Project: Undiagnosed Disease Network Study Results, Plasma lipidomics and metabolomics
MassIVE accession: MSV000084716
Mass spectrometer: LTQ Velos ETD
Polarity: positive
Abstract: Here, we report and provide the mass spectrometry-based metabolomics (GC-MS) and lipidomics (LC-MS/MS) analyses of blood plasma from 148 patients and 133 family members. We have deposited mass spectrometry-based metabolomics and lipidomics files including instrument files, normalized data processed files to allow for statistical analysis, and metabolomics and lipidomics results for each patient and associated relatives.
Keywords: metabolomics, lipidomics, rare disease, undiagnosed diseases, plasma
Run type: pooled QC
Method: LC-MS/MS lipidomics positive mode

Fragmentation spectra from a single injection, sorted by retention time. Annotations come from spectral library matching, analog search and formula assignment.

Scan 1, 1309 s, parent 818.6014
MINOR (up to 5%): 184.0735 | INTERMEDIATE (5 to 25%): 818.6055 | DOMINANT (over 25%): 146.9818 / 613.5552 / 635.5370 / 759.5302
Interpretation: Ion C46H86NNaO7P+, likely [M+Na]+ of C46H86NO7P; structure open. (p = 0.99).
Assigned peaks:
m/z 146.9818 C2H5NaO4P+
m/z 613.5552 C41H73O3+
m/z 759.5302 C43H77NaO7P+ loss of C3H9N
m/z 818.6055 C46H86NNaO7P+ precursor

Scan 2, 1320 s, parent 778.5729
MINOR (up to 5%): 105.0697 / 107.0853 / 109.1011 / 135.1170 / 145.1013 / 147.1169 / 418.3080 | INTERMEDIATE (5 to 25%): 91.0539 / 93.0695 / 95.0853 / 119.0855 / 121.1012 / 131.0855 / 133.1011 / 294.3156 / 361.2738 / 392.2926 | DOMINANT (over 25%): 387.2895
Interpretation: Ion formula C45H81NO7P+; adduct and structure open. (p = 1.00).
Assigned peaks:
m/z 91.0539 C7H7+
m/z 93.0695 C7H9+
m/z 95.0853 C7H11+
m/z 105.0697 C8H9+
m/z 107.0853 C8H11+
m/z 119.0855 C9H11+
m/z 121.1012 C9H13+
m/z 131.0855 C10H11+
m/z 133.1011 C10H13+
m/z 294.3156 C20H40N+
m/z 361.2738 C23H37O3+
m/z 387.2895 C25H39O3+
m/z 392.2926 C20H43NO4P+
m/z 418.3080 C22H45NO4P+

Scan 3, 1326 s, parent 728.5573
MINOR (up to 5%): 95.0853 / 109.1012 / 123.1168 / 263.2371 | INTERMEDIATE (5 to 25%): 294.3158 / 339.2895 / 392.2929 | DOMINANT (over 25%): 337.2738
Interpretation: Ion formula C41H79NO7P+; adduct and structure open. Class: Glycerophospholipids. (p = 1.00).
Assigned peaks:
m/z 95.0853 C7H11+
m/z 294.3158 C20H40N+
m/z 337.2738 C21H37O3+
m/z 339.2895 C21H39O3+
m/z 392.2929 C20H43NO4P+

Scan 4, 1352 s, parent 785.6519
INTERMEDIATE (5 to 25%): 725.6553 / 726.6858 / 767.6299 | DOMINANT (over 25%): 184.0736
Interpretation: [M+H]+ of SM 40:2;O2, C45H89N2O6P (rule-based lipid annotation).
Assigned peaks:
m/z 184.0736 C5H15NO4P+

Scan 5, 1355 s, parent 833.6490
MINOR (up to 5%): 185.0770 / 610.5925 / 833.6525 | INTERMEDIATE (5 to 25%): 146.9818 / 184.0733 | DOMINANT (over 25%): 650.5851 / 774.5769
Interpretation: Ion C47H91N2NaO6P+, likely [M+Na]+ of C47H91N2O6P; structure open. Class: Sphingolipids. (p = 0.97).
Assigned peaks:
m/z 146.9818 C2H5NaO4P+
m/z 774.5769 C44H82NNaO6P+ loss of C3H9N
m/z 833.6525 C47H91N2NaO6P+ precursor

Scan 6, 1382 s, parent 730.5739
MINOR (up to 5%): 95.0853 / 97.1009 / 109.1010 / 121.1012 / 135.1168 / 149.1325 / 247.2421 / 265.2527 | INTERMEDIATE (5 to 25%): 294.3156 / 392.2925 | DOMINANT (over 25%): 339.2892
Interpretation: Ion formula C41H81NO7P+; adduct and structure open. Class: Glycerophospholipids. (p = 1.00).
Assigned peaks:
m/z 294.3156 C20H40N+
m/z 339.2892 C21H39O3+
m/z 392.2925 C20H43NO4P+

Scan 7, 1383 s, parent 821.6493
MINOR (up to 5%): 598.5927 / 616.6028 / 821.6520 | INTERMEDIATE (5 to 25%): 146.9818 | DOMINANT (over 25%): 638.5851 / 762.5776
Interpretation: Ion C46H91N2NaO6P+, likely [M+Na]+ of C46H91N2O6P; structure open. (p = 0.99).
Assigned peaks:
m/z 146.9818 C2H5NaO4P+
m/z 762.5776 C43H82NNaO6P+ loss of C3H9N
m/z 821.6520 C46H91N2NaO6P+ precursor

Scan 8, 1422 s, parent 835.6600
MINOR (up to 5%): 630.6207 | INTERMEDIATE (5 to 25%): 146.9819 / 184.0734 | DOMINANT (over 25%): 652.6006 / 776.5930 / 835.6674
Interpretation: Lipid SM 42:2;O2 (C47H93N2O6P, [M+Na]+); chains and positions are not fixed. (p = 0.93).
Assigned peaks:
m/z 146.9819 C2H5NaO4P+
m/z 776.5930 C44H84NNaO6P+ loss of C3H9N
m/z 835.6674 C47H93N2NaO6P+ precursor

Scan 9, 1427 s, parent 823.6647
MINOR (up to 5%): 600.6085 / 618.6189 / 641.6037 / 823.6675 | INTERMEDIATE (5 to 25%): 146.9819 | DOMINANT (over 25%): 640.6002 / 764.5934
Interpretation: Ion C46H93N2NaO6P+, likely [M+Na]+ of C46H93N2O6P; structure open. (p = 0.92).
Assigned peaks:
m/z 146.9819 C2H5NaO4P+
m/z 764.5934 C43H84NNaO6P+ loss of C3H9N
m/z 823.6675 C46H93N2NaO6P+ precursor

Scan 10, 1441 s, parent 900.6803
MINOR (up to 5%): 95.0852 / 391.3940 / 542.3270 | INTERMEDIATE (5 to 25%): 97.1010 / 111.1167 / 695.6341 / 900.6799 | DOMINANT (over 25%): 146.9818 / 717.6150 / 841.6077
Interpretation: Ion C52H96NNaO7P+, likely [M+Na]+ of C52H96NO7P; structure open. (p = 0.96).
Assigned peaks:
m/z 97.1010 C7H13+
m/z 111.1167 C8H15+
m/z 146.9818 C2H5NaO4P+
m/z 695.6341 C47H83O3+
m/z 841.6077 C49H87NaO7P+ loss of C3H9N
m/z 900.6799 C52H96NNaO7P+ precursor

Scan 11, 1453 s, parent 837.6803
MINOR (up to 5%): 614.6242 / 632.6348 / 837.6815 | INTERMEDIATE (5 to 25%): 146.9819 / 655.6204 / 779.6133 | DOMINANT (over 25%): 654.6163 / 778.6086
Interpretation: Ion C47H95N2NaO6P+, likely [M+Na]+ of C47H95N2O6P; structure open. Class: Sphingolipids. (p = 0.99).
Assigned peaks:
m/z 146.9819 C2H5NaO4P+
m/z 778.6086 C44H86NNaO6P+ loss of C3H9N
m/z 837.6815 C47H95N2NaO6P+ precursor

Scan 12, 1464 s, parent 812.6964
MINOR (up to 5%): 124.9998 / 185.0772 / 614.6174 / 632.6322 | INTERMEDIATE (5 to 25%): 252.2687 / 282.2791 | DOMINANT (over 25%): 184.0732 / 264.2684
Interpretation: Head-group and chain ions give hexosylceramide: HexCer 18:1;O2/24:0, C48H93NO8, [M+H]+. Double-bond positions are not determined.
Assigned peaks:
m/z 252.2687 C17H34N+
m/z 264.2684 C18H34N+
m/z 282.2791 C18H36NO+
m/z 632.6322 C42H82NO2+ loss of C6H12O6

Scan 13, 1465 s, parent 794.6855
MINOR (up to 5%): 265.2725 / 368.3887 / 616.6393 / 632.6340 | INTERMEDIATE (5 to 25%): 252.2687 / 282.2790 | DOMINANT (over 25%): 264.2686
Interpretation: Ion C48H92NO7+, likely [M+H-H2O]+ of C48H93NO8; structure open. (p = 0.99).
Assigned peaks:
m/z 252.2687 C17H34N+
m/z 264.2686 C18H34N+
m/z 282.2790 C18H36NO+
m/z 616.6393 C42H82NO+ loss of C6H10O6

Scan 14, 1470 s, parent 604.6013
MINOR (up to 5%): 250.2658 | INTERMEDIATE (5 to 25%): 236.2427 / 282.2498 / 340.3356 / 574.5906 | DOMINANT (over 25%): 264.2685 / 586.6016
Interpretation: Lipid: Cer 18:1;O2/22:0 (C40H79NO3, [M+H-H2O]+). Double-bond positions are not determined.
Assigned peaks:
m/z 264.2685 C18H34N+
m/z 574.5906 C39H76NO+ loss of CH2O

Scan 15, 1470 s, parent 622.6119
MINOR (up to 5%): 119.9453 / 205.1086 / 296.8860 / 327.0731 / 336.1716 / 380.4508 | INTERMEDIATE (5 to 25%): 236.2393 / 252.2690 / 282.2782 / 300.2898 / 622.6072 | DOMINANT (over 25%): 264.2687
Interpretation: ceramide; Cer 18:1;O2/22:0; C40H79NO3; [M+H]+. Double-bond positions are not determined.
Assigned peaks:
m/z 252.2690 C17H34N+
m/z 264.2687 C18H34N+
m/z 282.2782 C18H36NO+
m/z 300.2898 C18H38NO2+
m/z 622.6072 C40H80NO3+ precursor

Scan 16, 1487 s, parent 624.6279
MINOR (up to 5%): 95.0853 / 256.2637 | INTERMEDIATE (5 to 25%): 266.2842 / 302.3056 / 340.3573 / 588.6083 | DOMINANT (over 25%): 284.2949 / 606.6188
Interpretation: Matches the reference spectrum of Cer 40:0;O2: C40H81NO3, ion [M+H]+. Sum composition; the individual chains are not resolved.
Assigned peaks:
m/z 95.0853 C7H11+
m/z 256.2637 C16H34NO+
m/z 266.2842 C18H36N+
m/z 284.2949 C18H38NO+
m/z 302.3056 C18H40NO2+
m/z 340.3573 C22H46NO+
m/z 588.6083 C40H78NO+ loss of 2 H2O
m/z 606.6188 C40H80NO2+ loss of H2O

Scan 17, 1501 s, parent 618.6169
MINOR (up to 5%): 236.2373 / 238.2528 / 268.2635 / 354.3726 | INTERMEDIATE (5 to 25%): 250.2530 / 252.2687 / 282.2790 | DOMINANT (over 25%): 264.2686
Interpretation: Fragments are those of a ceramide. Mass fits Cer 18:1;O2/23:0, C41H81NO3, as [M+H-H2O]+.
Assigned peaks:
m/z 250.2530 C17H32N+
m/z 252.2687 C17H34N+
m/z 264.2686 C18H34N+
m/z 282.2790 C18H36NO+

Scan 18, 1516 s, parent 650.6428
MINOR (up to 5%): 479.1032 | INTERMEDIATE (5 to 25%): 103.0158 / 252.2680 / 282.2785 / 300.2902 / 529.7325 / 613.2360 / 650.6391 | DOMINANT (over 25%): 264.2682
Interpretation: [M+H]+ of Cer 18:1;O2/24:0, C42H83NO3 (rule-based lipid annotation). Double-bond positions are not determined.
Assigned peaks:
m/z 252.2680 C17H34N+
m/z 264.2682 C18H34N+
m/z 282.2785 C18H36NO+
m/z 300.2902 C18H38NO2+
m/z 650.6391 C42H84NO3+ precursor

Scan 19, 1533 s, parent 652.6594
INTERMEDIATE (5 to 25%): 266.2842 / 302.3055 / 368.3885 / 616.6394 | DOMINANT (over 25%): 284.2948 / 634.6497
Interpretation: Lipid Cer 42:0;O2 (C42H85NO3, [M+H]+), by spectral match.
Assigned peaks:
m/z 266.2842 C18H36N+
m/z 284.2948 C18H38NO+
m/z 302.3055 C18H40NO2+
m/z 368.3885 C24H50NO+
m/z 616.6394 C42H82NO+ loss of 2 H2O
m/z 634.6497 C42H84NO2+ loss of H2O

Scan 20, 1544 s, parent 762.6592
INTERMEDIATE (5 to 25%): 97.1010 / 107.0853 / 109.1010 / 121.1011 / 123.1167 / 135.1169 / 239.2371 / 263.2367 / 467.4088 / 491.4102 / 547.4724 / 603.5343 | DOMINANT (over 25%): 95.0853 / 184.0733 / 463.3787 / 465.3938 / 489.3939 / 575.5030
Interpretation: [M+NH4]+ of TG 44:3, C47H84O6 (rule-based lipid annotation). Sum composition; the individual chains are not resolved.
Assigned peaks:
m/z 95.0853 C7H11+
m/z 97.1010 C7H13+
m/z 107.0853 C8H11+
m/z 109.1010 C8H13+
m/z 121.1011 C9H13+
m/z 123.1167 C9H15+
m/z 135.1169 C10H15+
m/z 239.2371 C16H31O+
m/z 263.2367 C18H31O+
m/z 463.3787 C29H51O4+
m/z 465.3938 C29H53O4+
m/z 467.4088 C29H55O4+
m/z 489.3939 C31H53O4+
m/z 491.4102 C31H55O4+
m/z 547.4724 C35H63O4+
m/z 575.5030 C37H67O4+ loss of C10H21NO2
m/z 603.5343 C39H71O4+ loss of C8H17NO2

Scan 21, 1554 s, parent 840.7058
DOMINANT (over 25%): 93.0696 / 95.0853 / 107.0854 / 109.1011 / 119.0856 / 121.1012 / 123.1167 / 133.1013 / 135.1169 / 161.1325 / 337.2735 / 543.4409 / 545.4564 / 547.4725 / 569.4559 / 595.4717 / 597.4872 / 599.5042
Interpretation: Level 3: TG 50:6 | C53H90O6 | [M+NH4]+.
Assigned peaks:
m/z 93.0696 C7H9+
m/z 95.0853 C7H11+
m/z 107.0854 C8H11+
m/z 109.1011 C8H13+
m/z 119.0856 C9H11+
m/z 121.1012 C9H13+
m/z 123.1167 C9H15+
m/z 133.1013 C10H13+
m/z 135.1169 C10H15+
m/z 161.1325 C12H17+
m/z 337.2735 C21H37O3+
m/z 543.4409 C35H59O4+
m/z 545.4564 C35H61O4+
m/z 547.4725 C35H63O4+
m/z 569.4559 C37H61O4+
m/z 595.4717 C39H63O4+
m/z 597.4872 C39H65O4+
m/z 599.5042 C39H67O4+

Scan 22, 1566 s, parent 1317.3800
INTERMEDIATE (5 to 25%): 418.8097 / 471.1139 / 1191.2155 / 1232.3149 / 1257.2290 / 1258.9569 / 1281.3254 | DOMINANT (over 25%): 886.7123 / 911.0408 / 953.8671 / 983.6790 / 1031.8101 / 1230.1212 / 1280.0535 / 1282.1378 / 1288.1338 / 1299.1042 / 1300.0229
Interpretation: No confident match or formula.

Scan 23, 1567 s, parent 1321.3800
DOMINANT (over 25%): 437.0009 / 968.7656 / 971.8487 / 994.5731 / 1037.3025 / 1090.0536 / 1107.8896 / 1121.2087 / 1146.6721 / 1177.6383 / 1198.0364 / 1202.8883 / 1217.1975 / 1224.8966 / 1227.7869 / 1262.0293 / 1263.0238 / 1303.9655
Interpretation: Unknown.

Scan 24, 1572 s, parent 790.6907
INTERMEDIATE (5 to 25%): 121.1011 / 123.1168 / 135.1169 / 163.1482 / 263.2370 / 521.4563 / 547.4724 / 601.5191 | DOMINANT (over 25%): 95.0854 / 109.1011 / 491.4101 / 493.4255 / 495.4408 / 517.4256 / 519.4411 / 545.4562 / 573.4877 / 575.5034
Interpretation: [M+NH4]+ of TG 46:3, C49H88O6 (rule-based lipid annotation). Sum composition; the individual chains are not resolved.
Assigned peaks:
m/z 95.0854 C7H11+
m/z 109.1011 C8H13+
m/z 121.1011 C9H13+
m/z 123.1168 C9H15+
m/z 135.1169 C10H15+
m/z 163.1482 C12H19+
m/z 263.2370 C18H31O+
m/z 491.4101 C31H55O4+
m/z 493.4255 C31H57O4+
m/z 495.4408 C31H59O4+
m/z 517.4256 C33H57O4+
m/z 519.4411 C33H59O4+
m/z 521.4563 C33H61O4+
m/z 545.4562 C35H61O4+
m/z 547.4724 C35H63O4+
m/z 573.4877 C37H65O4+
m/z 575.5034 C37H67O4+
m/z 601.5191 C39H69O4+ loss of C10H23NO2

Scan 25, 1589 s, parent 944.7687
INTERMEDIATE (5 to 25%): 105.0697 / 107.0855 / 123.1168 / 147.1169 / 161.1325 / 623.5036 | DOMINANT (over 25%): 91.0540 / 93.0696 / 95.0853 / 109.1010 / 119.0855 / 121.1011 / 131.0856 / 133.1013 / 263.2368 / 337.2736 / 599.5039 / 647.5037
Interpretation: triacylglycerol; TG 58:10; C61H98O6; [M+NH4]+.
Assigned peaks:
m/z 91.0540 C7H7+
m/z 93.0696 C7H9+
m/z 95.0853 C7H11+
m/z 105.0697 C8H9+
m/z 107.0855 C8H11+
m/z 109.1010 C8H13+
m/z 119.0855 C9H11+
m/z 121.1011 C9H13+
m/z 123.1168 C9H15+
m/z 131.0856 C10H11+
m/z 133.1013 C10H13+
m/z 147.1169 C11H15+
m/z 161.1325 C12H17+
m/z 263.2368 C18H31O+
m/z 337.2736 C21H37O3+
m/z 599.5039 C39H67O4+
m/z 623.5036 C41H67O4+
m/z 647.5037 C43H67O4+

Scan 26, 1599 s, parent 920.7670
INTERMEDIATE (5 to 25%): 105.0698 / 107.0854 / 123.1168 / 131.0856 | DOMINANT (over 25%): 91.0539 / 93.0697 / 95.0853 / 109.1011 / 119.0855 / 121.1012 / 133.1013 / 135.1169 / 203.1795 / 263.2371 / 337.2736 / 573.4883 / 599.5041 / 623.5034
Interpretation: [M+NH4]+ of TG 56:8, C59H98O6 (rule-based lipid annotation).
Assigned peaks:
m/z 91.0539 C7H7+
m/z 93.0697 C7H9+
m/z 95.0853 C7H11+
m/z 105.0698 C8H9+
m/z 107.0854 C8H11+
m/z 109.1011 C8H13+
m/z 119.0855 C9H11+
m/z 121.1012 C9H13+
m/z 123.1168 C9H15+
m/z 131.0856 C10H11+
m/z 133.1013 C10H13+
m/z 135.1169 C10H15+
m/z 203.1795 C15H23+
m/z 263.2371 C18H31O+
m/z 337.2736 C21H37O3+
m/z 573.4883 C37H65O4+
m/z 599.5041 C39H67O4+
m/z 623.5034 C41H67O4+

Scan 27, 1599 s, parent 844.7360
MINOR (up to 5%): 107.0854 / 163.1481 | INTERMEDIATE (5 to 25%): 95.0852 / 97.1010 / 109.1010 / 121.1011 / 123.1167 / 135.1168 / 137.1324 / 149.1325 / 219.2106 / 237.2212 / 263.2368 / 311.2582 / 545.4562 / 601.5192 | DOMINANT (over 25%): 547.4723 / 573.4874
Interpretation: triacylglycerol; TG 50:4; C53H94O6; [M+NH4]+. Sum composition; the individual chains are not resolved.
Assigned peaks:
m/z 95.0852 C7H11+
m/z 97.1010 C7H13+
m/z 109.1010 C8H13+
m/z 121.1011 C9H13+
m/z 123.1167 C9H15+
m/z 135.1168 C10H15+
m/z 137.1324 C10H17+
m/z 149.1325 C11H17+
m/z 163.1481 C12H19+
m/z 219.2106 C16H27+
m/z 237.2212 C16H29O+
m/z 263.2368 C18H31O+
m/z 311.2582 C19H35O3+
m/z 545.4562 C35H61O4+
m/z 547.4723 C35H63O4+
m/z 573.4874 C37H65O4+
m/z 601.5192 C39H69O4+

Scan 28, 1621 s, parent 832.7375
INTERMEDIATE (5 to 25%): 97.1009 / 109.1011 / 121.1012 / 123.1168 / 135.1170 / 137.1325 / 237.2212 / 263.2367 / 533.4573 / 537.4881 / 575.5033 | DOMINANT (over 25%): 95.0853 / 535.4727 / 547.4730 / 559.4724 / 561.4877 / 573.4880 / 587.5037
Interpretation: [M+NH4]+ of TG 49:3, C52H94O6 (rule-based lipid annotation).
Assigned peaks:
m/z 95.0853 C7H11+
m/z 97.1009 C7H13+
m/z 109.1011 C8H13+
m/z 121.1012 C9H13+
m/z 123.1168 C9H15+
m/z 135.1170 C10H15+
m/z 137.1325 C10H17+
m/z 237.2212 C16H29O+
m/z 263.2367 C18H31O+
m/z 533.4573 C34H61O4+
m/z 535.4727 C34H63O4+
m/z 537.4881 C34H65O4+
m/z 547.4730 C35H63O4+
m/z 559.4724 C36H63O4+
m/z 561.4877 C36H65O4+
m/z 573.4880 C37H65O4+
m/z 575.5033 C37H67O4+
m/z 587.5037 C38H67O4+

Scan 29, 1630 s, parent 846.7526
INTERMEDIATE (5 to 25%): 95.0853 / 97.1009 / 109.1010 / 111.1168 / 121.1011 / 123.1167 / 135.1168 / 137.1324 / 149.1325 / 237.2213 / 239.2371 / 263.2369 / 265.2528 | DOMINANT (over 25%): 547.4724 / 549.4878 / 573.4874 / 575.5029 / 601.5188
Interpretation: Lipid: TG 50:3 (C53H96O6, [M+NH4]+).
Assigned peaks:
m/z 95.0853 C7H11+
m/z 97.1009 C7H13+
m/z 109.1010 C8H13+
m/z 111.1168 C8H15+
m/z 121.1011 C9H13+
m/z 123.1167 C9H15+
m/z 135.1168 C10H15+
m/z 137.1324 C10H17+
m/z 149.1325 C11H17+
m/z 237.2213 C16H29O+
m/z 239.2371 C16H31O+
m/z 263.2369 C18H31O+
m/z 265.2528 C18H33O+
m/z 547.4724 C35H63O4+
m/z 549.4878 C35H65O4+
m/z 573.4874 C37H65O4+
m/z 575.5029 C37H67O4+
m/z 601.5188 C39H69O4+
